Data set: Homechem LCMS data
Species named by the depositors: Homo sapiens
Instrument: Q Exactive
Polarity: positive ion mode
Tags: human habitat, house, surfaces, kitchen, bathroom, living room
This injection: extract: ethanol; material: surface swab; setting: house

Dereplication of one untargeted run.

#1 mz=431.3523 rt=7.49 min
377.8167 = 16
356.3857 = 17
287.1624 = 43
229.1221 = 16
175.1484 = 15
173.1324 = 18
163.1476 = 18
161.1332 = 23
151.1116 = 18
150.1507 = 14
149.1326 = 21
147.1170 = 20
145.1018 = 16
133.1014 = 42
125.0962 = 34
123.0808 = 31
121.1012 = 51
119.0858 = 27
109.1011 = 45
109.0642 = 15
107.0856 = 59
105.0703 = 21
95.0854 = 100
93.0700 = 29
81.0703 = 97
Ion formula C28H47O3+; adduct and structure open. (p = 0.98).
Peaks:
- 81.0703 C6H9+
- 93.0700 C7H9+
- 95.0854 C7H11+
- 105.0703 C8H9+
- 107.0856 C8H11+
- 109.0642 C7H9O+
- 109.1011 C8H13+
- 119.0858 C9H11+
- 121.1012 C9H13+
- 123.0808 C8H11O+
- 125.0962 C8H13O+
- 133.1014 C10H13+
- 145.1018 C11H13+
- 147.1170 C11H15+
- 149.1326 C11H17+
- 151.1116 C10H15O+
- 161.1332 C12H17+
- 163.1476 C12H19+
- 173.1324 C13H17+
- 175.1484 C13H19+
- 229.1221 C15H17O2+

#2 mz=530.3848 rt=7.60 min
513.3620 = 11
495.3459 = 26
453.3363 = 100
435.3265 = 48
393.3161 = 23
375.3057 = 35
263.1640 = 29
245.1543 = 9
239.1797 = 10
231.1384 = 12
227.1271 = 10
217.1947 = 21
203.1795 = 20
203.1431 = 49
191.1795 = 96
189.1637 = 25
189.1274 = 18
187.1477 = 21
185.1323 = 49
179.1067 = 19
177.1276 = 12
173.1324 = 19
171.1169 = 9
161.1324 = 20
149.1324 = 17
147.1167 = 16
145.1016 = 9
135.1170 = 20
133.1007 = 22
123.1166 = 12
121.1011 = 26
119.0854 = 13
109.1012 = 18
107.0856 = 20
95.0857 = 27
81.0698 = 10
Ion formula C32H52NO5+; adduct and structure open. (p = 0.98).
Peaks:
- 81.0698 C6H9+
- 95.0857 C7H11+
- 107.0856 C8H11+
- 109.1012 C8H13+
- 119.0854 C9H11+
- 121.1011 C9H13+
- 123.1166 C9H15+
- 133.1007 C10H13+
- 135.1170 C10H15+
- 145.1016 C11H13+
- 147.1167 C11H15+
- 149.1324 C11H17+
- 161.1324 C12H17+
- 171.1169 C13H15+
- 173.1324 C13H17+
- 177.1276 C12H17O+
- 179.1067 C11H15O2+
- 185.1323 C14H17+
- 187.1477 C14H19+
- 189.1274 C13H17O+
- 189.1637 C14H21+
- 191.1795 C14H23+
- 203.1431 C14H19O+
- 203.1795 C15H23+
- 217.1947 C16H25+
- 227.1271 C12H19O4+
- 231.1384 C15H19O2+
- 239.1797 C18H23+
- 245.1543 C16H21O2+
- 263.1640 C16H23O3+
- 393.3161 C28H41O+ (C4H11NO4 lost)
- 435.3265 C30H43O2+ (C2H9NO3 lost)
- 453.3363 C30H45O3+ (C2H7NO2 lost)
- 495.3459 C32H47O4+ (H2O + NH3 lost)

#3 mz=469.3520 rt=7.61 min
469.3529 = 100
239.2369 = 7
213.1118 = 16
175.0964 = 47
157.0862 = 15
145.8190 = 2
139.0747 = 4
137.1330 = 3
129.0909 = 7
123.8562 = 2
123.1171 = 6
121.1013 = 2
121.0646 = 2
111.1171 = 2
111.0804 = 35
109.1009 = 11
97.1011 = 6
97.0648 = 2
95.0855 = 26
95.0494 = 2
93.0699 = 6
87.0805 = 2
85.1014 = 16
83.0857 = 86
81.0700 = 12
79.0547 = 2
Tentative composition C27H49O6+. (p = 0.88).
Peaks:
- 81.0700 C6H9+
- 83.0857 C6H11+
- 85.1014 C6H13+
- 93.0699 C7H9+
- 95.0855 C7H11+
- 97.1011 C7H13+
- 109.1009 C8H13+
- 111.0804 C7H11O+
- 123.1171 C9H15+
- 129.0909 C7H13O2+
- 139.0747 C8H11O2+
- 157.0862 C8H13O3+
- 175.0964 C8H15O4+
- 213.1118 C11H17O4+
- 239.2369 C16H31O+
- 469.3529 C27H49O6+ precursor

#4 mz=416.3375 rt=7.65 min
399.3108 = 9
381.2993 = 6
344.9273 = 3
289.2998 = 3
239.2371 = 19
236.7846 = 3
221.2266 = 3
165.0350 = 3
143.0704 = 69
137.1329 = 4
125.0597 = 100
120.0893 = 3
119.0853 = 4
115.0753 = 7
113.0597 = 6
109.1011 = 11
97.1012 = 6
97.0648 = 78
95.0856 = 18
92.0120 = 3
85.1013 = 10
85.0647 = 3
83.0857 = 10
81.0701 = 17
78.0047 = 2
Ion formula C23H46NO5+; adduct and structure open. (p = 1.00).
Peaks:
- 81.0701 C6H9+
- 83.0857 C6H11+
- 85.1013 C6H13+
- 95.0856 C7H11+
- 97.0648 C6H9O+
- 97.1012 C7H13+
- 109.1011 C8H13+
- 113.0597 C6H9O2+
- 115.0753 C6H11O2+
- 125.0597 C7H9O2+
- 137.1329 C10H17+
- 143.0704 C7H11O3+
- 239.2371 C16H31O+ (C7H15NO4 lost)
- 381.2993 C23H41O4+ (H2O + NH3 lost)
- 399.3108 C23H43O5+ (NH3 lost)

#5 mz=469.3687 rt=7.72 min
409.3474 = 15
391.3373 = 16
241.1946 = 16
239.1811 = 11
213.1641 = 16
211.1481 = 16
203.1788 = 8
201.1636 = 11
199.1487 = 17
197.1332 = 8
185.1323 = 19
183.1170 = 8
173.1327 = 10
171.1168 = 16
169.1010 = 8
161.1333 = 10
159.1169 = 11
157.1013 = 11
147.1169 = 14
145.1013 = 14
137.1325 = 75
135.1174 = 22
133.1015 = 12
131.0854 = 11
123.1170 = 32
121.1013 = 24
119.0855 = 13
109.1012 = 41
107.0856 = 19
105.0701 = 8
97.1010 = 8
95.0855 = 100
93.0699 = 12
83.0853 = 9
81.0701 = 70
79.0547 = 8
Ion formula C31H49O3+; adduct and structure open. (p = 1.00).
Peaks:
- 79.0547 C6H7+
- 81.0701 C6H9+
- 83.0853 C6H11+
- 93.0699 C7H9+
- 95.0855 C7H11+
- 97.1010 C7H13+
- 105.0701 C8H9+
- 107.0856 C8H11+
- 109.1012 C8H13+
- 119.0855 C9H11+
- 121.1013 C9H13+
- 123.1170 C9H15+
- 131.0854 C10H11+
- 133.1015 C10H13+
- 135.1174 C10H15+
- 137.1325 C10H17+
- 145.1013 C11H13+
- 147.1169 C11H15+
- 157.1013 C12H13+
- 159.1169 C12H15+
- 161.1333 C12H17+
- 169.1010 C13H13+
- 171.1168 C13H15+
- 173.1327 C13H17+
- 183.1170 C14H15+
- 185.1323 C14H17+
- 197.1332 C15H17+
- 199.1487 C15H19+
- 201.1636 C15H21+
- 203.1788 C15H23+
- 211.1481 C16H19+
- 213.1641 C16H21+
- 241.1946 C18H25+
- 391.3373 C29H43+ (C2H6O3 lost)
- 409.3474 C29H45O+ (C2H4O2 lost)

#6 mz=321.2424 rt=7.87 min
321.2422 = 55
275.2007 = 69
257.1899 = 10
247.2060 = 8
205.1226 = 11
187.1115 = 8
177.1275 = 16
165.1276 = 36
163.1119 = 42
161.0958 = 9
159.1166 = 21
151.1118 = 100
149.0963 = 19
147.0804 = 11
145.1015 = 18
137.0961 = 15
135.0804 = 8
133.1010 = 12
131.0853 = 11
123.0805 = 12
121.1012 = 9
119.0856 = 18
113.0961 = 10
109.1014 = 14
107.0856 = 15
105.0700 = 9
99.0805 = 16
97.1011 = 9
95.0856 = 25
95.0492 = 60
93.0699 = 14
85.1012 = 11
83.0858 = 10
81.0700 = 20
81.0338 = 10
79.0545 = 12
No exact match. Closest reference: FA 18:3;O2 ([M+H-H2O]+ 293.2111), shifted by +28.0313 (+C2H4). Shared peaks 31, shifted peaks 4. Ion formula C20H33O3+. The scaffold is a hypothesis.
Peaks:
- 79.0545 C6H7+
- 81.0338 C5H5O+
- 81.0700 C6H9+
- 83.0858 C6H11+
- 93.0699 C7H9+
- 95.0492 C6H7O+
- 95.0856 C7H11+
- 97.1011 C7H13+
- 99.0805 C6H11O+
- 105.0700 C8H9+
- 107.0856 C8H11+
- 109.1014 C8H13+
- 119.0856 C9H11+
- 121.1012 C9H13+
- 123.0805 C8H11O+ (C12H22O2 lost)
- 131.0853 C10H11+ (C10H22O3 lost)
- 133.1010 C10H13+ (C10H20O3 lost)
- 135.0804 C9H11O+ (C11H22O2 lost)
- 137.0961 C9H13O+ (C11H20O2 lost)
- 145.1015 C11H13+ (C9H20O3 lost)
- 147.0804 C10H11O+ (C10H22O2 lost)
- 149.0963 C10H13O+ (C10H20O2 lost)
- 151.1118 C10H15O+ (C10H18O2 lost)
- 159.1166 C12H15+ (C8H18O3 lost)
- 163.1119 C11H15O+ (C9H18O2 lost)
- 165.1276 C11H17O+ (C9H16O2 lost)
- 177.1275 C12H17O+ (C8H16O2 lost)
- 205.1226 C13H17O2+ (C7H16O lost)
- 275.2007 C18H27O2+ (C2H6O lost)
- 321.2422 C20H33O3+ precursor

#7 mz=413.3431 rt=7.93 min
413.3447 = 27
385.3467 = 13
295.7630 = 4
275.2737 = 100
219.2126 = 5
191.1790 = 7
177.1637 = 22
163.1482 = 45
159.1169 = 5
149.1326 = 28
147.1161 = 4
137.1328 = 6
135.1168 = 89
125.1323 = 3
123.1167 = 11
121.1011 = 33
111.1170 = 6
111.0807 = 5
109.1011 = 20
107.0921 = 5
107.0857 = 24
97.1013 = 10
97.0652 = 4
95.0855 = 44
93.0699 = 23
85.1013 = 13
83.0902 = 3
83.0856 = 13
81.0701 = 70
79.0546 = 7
Ion formula C28H45O2+; adduct and structure open. (p = 0.96).
Peaks:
- 79.0546 C6H7+
- 81.0701 C6H9+
- 83.0856 C6H11+
- 85.1013 C6H13+
- 93.0699 C7H9+
- 95.0855 C7H11+
- 97.1013 C7H13+
- 107.0857 C8H11+
- 109.1011 C8H13+
- 111.0807 C7H11O+
- 111.1170 C8H15+
- 121.1011 C9H13+
- 123.1167 C9H15+
- 135.1168 C10H15+
- 137.1328 C10H17+
- 149.1326 C11H17+
- 159.1169 C12H15+
- 163.1482 C12H19+
- 177.1637 C13H21+
- 191.1790 C14H23+
- 275.2737 C20H35+ (C8H10O2 lost)
- 385.3467 C27H45O+ (CO lost)
- 413.3447 C28H45O2+ precursor

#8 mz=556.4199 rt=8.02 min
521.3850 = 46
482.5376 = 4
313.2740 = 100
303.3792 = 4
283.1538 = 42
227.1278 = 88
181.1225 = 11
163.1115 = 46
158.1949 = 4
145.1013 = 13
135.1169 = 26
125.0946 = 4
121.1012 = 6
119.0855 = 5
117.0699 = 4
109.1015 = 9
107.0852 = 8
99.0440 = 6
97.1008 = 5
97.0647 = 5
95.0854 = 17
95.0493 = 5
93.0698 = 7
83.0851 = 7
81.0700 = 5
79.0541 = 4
C31H58NO7+; most likely C31H54O7 as [M+NH4]+. No structure assigned. Likely class: Glycerolipids. (p = 0.98).
Peaks:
- 81.0700 C6H9+
- 83.0851 C6H11+
- 93.0698 C7H9+
- 95.0493 C6H7O+
- 95.0854 C7H11+
- 97.0647 C6H9O+
- 97.1008 C7H13+
- 99.0440 C5H7O2+
- 107.0852 C8H11+
- 109.1015 C8H13+
- 117.0699 C9H9+
- 119.0855 C9H11+
- 121.1012 C9H13+
- 135.1169 C10H15+
- 145.1013 C11H13+
- 163.1115 C11H15O+
- 181.1225 C11H17O2+
- 227.1278 C12H19O4+
- 283.1538 C15H23O5+
- 313.2740 C19H37O3+
- 521.3850 C31H53O6+ (H2O + NH3 lost)

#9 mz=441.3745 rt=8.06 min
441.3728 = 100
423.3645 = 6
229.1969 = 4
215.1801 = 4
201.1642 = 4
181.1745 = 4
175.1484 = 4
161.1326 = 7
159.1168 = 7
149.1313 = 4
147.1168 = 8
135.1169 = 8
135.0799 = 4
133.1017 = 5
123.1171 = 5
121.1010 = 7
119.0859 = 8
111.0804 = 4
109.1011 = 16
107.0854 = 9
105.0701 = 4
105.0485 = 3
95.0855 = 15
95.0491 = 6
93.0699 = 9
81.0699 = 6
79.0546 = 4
Ion formula C30H49O2+; adduct and structure open. Likely class: Prenol lipids. (p = 1.00).
Peaks:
- 79.0546 C6H7+
- 81.0699 C6H9+
- 93.0699 C7H9+
- 95.0491 C6H7O+
- 95.0855 C7H11+
- 105.0701 C8H9+
- 107.0854 C8H11+
- 109.1011 C8H13+
- 111.0804 C7H11O+
- 119.0859 C9H11+
- 121.1010 C9H13+
- 123.1171 C9H15+
- 133.1017 C10H13+
- 135.0799 C9H11O+
- 135.1169 C10H15+
- 147.1168 C11H15+
- 159.1168 C12H15+
- 161.1326 C12H17+
- 175.1484 C13H19+
- 201.1642 C15H21+
- 215.1801 C16H23+
- 441.3728 C30H49O2+ precursor

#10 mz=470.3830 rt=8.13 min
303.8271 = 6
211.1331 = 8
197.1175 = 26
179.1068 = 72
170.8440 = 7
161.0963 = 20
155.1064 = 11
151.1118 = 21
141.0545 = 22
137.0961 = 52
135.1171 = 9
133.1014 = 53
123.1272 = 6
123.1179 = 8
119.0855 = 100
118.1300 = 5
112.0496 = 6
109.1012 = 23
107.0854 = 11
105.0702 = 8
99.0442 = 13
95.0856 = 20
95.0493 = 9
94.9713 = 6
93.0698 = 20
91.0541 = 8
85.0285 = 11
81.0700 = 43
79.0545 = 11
Tentative composition C27H52NO5+. (p = 0.77).
Peaks:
- 79.0545 C6H7+
- 81.0700 C6H9+
- 85.0285 C4H5O2+
- 91.0541 C7H7+
- 93.0698 C7H9+
- 95.0493 C6H7O+
- 95.0856 C7H11+
- 99.0442 C5H7O2+
- 105.0702 C8H9+
- 107.0854 C8H11+
- 109.1012 C8H13+
- 119.0855 C9H11+
- 133.1014 C10H13+
- 135.1171 C10H15+
- 137.0961 C9H13O+
- 141.0545 C7H9O3+
- 151.1118 C10H15O+
- 155.1064 C9H15O2+
- 161.0963 C11H13O+
- 179.1068 C11H15O2+
- 197.1175 C11H17O3+
- 211.1331 C12H19O3+

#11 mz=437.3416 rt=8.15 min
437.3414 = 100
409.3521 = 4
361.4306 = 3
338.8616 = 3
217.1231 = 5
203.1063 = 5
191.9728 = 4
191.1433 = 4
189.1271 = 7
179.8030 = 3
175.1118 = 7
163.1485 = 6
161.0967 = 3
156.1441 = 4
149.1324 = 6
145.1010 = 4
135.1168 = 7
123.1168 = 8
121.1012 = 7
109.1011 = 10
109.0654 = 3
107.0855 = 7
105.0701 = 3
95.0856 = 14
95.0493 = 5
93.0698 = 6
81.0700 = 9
Ion formula C30H45O2+; adduct and structure open. (p = 0.99).
Peaks:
- 81.0700 C6H9+
- 93.0698 C7H9+
- 95.0493 C6H7O+
- 95.0856 C7H11+
- 105.0701 C8H9+
- 107.0855 C8H11+
- 109.0654 C7H9O+
- 109.1011 C8H13+
- 121.1012 C9H13+
- 123.1168 C9H15+
- 135.1168 C10H15+
- 145.1010 C11H13+
- 149.1324 C11H17+
- 161.0967 C11H13O+
- 163.1485 C12H19+
- 175.1118 C12H15O+
- 189.1271 C13H17O+
- 191.1433 C13H19O+
- 203.1063 C13H15O2+
- 217.1231 C14H17O2+
- 437.3414 C30H45O2+ precursor

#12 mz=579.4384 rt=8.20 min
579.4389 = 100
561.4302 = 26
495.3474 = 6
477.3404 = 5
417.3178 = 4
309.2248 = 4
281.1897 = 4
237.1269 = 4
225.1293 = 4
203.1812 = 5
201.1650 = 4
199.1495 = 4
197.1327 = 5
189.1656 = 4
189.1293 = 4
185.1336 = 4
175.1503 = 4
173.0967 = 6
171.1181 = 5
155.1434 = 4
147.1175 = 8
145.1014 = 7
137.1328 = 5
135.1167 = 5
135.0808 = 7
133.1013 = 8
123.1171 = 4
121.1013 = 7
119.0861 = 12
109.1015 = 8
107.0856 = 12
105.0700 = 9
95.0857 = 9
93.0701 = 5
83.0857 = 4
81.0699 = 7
Ion formula C38H59O4+; adduct and structure open. (p = 0.98).
Peaks:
- 81.0699 C6H9+
- 83.0857 C6H11+
- 93.0701 C7H9+
- 95.0857 C7H11+
- 105.0700 C8H9+
- 107.0856 C8H11+
- 109.1015 C8H13+
- 119.0861 C9H11+
- 121.1013 C9H13+
- 123.1171 C9H15+
- 133.1013 C10H13+
- 135.0808 C9H11O+
- 135.1167 C10H15+
- 137.1328 C10H17+
- 145.1014 C11H13+
- 147.1175 C11H15+
- 155.1434 C10H19O+
- 173.0967 C12H13O+
- 197.1327 C15H17+
- 237.1269 C17H17O+
- 281.1897 C20H25O+
- 495.3474 C32H47O4+ (C6H12 lost)
- 561.4302 C38H57O3+ (H2O lost)
- 579.4389 C38H59O4+ precursor

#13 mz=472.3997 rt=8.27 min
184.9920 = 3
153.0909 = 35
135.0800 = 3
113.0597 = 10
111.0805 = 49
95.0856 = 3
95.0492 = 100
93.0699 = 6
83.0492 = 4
The ion is best explained as C27H54NO5+.
Peaks:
- 83.0492 C5H7O+
- 93.0699 C7H9+
- 95.0492 C6H7O+
- 111.0805 C7H11O+
- 113.0597 C6H9O2+
- 153.0909 C9H13O2+

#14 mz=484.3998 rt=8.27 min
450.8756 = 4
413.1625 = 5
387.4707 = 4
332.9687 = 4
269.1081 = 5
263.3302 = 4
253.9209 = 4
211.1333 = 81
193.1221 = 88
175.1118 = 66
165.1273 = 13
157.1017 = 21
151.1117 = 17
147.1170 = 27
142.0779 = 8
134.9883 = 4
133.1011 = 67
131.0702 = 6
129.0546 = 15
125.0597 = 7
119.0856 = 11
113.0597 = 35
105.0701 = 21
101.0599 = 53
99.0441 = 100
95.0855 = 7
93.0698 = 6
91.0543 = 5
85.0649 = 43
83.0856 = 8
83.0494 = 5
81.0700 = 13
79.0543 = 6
Ion formula C28H54NO5+; adduct and structure open. (p = 0.96).
Peaks:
- 79.0543 C6H7+
- 81.0700 C6H9+
- 83.0494 C5H7O+
- 83.0856 C6H11+
- 85.0649 C5H9O+
- 91.0543 C7H7+
- 93.0698 C7H9+
- 95.0855 C7H11+
- 99.0441 C5H7O2+
- 101.0599 C5H9O2+
- 105.0701 C8H9+
- 113.0597 C6H9O2+
- 119.0856 C9H11+
- 125.0597 C7H9O2+
- 129.0546 C6H9O3+
- 131.0702 C6H11O3+
- 133.1011 C10H13+
- 147.1170 C11H15+
- 151.1117 C10H15O+
- 157.1017 C12H13+
- 165.1273 C11H17O+
- 175.1118 C12H15O+
- 193.1221 C12H17O2+
- 211.1333 C12H19O3+

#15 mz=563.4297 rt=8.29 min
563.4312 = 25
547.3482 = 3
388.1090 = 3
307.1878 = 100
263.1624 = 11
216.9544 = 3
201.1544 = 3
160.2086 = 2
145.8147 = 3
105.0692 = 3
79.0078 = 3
Not annotated.

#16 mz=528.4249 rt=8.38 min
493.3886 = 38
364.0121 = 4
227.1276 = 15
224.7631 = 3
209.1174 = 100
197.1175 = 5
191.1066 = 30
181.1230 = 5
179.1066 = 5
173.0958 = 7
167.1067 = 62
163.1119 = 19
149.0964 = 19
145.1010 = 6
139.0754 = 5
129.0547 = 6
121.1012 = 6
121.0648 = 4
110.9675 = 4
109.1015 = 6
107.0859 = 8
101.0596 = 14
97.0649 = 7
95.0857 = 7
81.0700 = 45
C30H58NO6+; most likely C30H54O6 as [M+NH4]+. No structure assigned. (p = 0.94).
Peaks:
- 81.0700 C6H9+
- 95.0857 C7H11+
- 97.0649 C6H9O+
- 101.0596 C5H9O2+
- 107.0859 C8H11+
- 109.1015 C8H13+
- 121.1012 C9H13+
- 129.0547 C6H9O3+
- 139.0754 C8H11O2+
- 145.1010 C11H13+
- 149.0964 C10H13O+
- 163.1119 C11H15O+
- 167.1067 C10H15O2+
- 173.0958 C12H13O+
- 179.1066 C11H15O2+
- 181.1230 C11H17O2+
- 191.1066 C12H15O2+
- 197.1175 C11H17O3+
- 209.1174 C12H17O3+
- 227.1276 C12H19O4+
- 493.3886 C30H53O5+ (H2O + NH3 lost)

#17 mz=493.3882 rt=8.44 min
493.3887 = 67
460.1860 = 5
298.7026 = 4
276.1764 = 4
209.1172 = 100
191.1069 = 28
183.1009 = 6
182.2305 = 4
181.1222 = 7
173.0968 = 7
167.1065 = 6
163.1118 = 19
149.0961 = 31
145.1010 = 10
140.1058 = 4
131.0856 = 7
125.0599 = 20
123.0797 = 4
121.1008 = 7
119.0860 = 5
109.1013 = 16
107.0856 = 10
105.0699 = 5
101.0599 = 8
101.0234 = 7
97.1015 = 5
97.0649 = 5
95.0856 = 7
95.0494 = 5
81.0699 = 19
Tentative composition C30H53O5+. Another ion of the same compound would help confirm this. (p = 0.56).
Peaks:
- 81.0699 C6H9+
- 95.0494 C6H7O+
- 95.0856 C7H11+
- 97.0649 C6H9O+
- 97.1015 C7H13+
- 101.0234 C4H5O3+
- 101.0599 C5H9O2+
- 105.0699 C8H9+
- 107.0856 C8H11+
- 109.1013 C8H13+
- 119.0860 C9H11+
- 121.1008 C9H13+
- 123.0797 C8H11O+
- 125.0599 C7H9O2+
- 131.0856 C10H11+
- 145.1010 C11H13+
- 149.0961 C10H13O+
- 163.1118 C11H15O+
- 167.1065 C10H15O2+
- 173.0968 C12H13O+
- 181.1222 C11H17O2+
- 183.1009 C10H15O3+
- 191.1069 C12H15O2+
- 209.1172 C12H17O3+
- 493.3887 C30H53O5+ precursor

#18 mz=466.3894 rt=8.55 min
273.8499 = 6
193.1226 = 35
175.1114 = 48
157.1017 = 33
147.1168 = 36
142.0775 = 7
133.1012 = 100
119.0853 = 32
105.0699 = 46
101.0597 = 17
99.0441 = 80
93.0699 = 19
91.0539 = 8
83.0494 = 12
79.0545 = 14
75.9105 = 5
Ion formula C28H52NO4+; adduct and structure open. (p = 0.96).
Peaks:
- 79.0545 C6H7+
- 83.0494 C5H7O+
- 91.0539 C7H7+
- 93.0699 C7H9+
- 99.0441 C5H7O2+
- 101.0597 C5H9O2+
- 105.0699 C8H9+
- 119.0853 C9H11+
- 133.1012 C10H13+
- 147.1168 C11H15+
- 157.1017 C12H13+
- 175.1114 C12H15O+
- 193.1226 C12H17O2+

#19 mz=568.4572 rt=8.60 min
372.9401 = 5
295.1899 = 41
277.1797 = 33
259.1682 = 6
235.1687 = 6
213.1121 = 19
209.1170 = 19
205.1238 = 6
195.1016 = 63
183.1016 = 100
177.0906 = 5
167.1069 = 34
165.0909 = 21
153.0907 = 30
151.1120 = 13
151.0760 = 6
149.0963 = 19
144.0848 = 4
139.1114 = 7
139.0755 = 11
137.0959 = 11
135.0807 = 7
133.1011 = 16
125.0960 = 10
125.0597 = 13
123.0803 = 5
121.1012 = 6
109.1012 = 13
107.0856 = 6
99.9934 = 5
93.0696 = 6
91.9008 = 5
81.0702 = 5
C33H62NO6+; most likely C33H58O6 as [M+NH4]+. No structure assigned. (p = 0.94).
Peaks:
- 81.0702 C6H9+
- 93.0696 C7H9+
- 107.0856 C8H11+
- 109.1012 C8H13+
- 121.1012 C9H13+
- 123.0803 C8H11O+
- 125.0597 C7H9O2+
- 125.0960 C8H13O+
- 133.1011 C10H13+
- 135.0807 C9H11O+
- 137.0959 C9H13O+
- 139.0755 C8H11O2+
- 139.1114 C9H15O+
- 149.0963 C10H13O+
- 151.0760 C9H11O2+
- 151.1120 C10H15O+
- 153.0907 C9H13O2+
- 165.0909 C10H13O2+
- 167.1069 C10H15O2+
- 177.0906 C11H13O2+
- 183.1016 C10H15O3+
- 195.1016 C11H15O3+
- 209.1170 C12H17O3+
- 213.1121 C11H17O4+
- 235.1687 C15H23O2+
- 259.1682 C17H23O2+
- 277.1797 C17H25O3+
- 295.1899 C17H27O4+

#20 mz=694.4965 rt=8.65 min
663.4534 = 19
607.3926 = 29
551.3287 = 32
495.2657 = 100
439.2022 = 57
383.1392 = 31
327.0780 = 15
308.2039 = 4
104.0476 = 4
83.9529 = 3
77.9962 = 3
No confident match or formula.

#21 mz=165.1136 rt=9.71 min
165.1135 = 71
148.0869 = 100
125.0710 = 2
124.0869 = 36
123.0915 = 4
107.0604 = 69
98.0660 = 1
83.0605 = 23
Ion formula C8H13N4+; adduct and structure open. (p = 1.00).
Peaks:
- 83.0605 C4H7N2+ (C4H6N2 lost)
- 107.0604 C6H7N2+ (C2H6N2 lost)
- 123.0915 C7H11N2+ (CH2N2 lost)
- 124.0869 C6H10N3+ (C2H3N lost)
- 148.0869 C8H10N3+ (NH3 lost)
- 165.1135 C8H13N4+ precursor
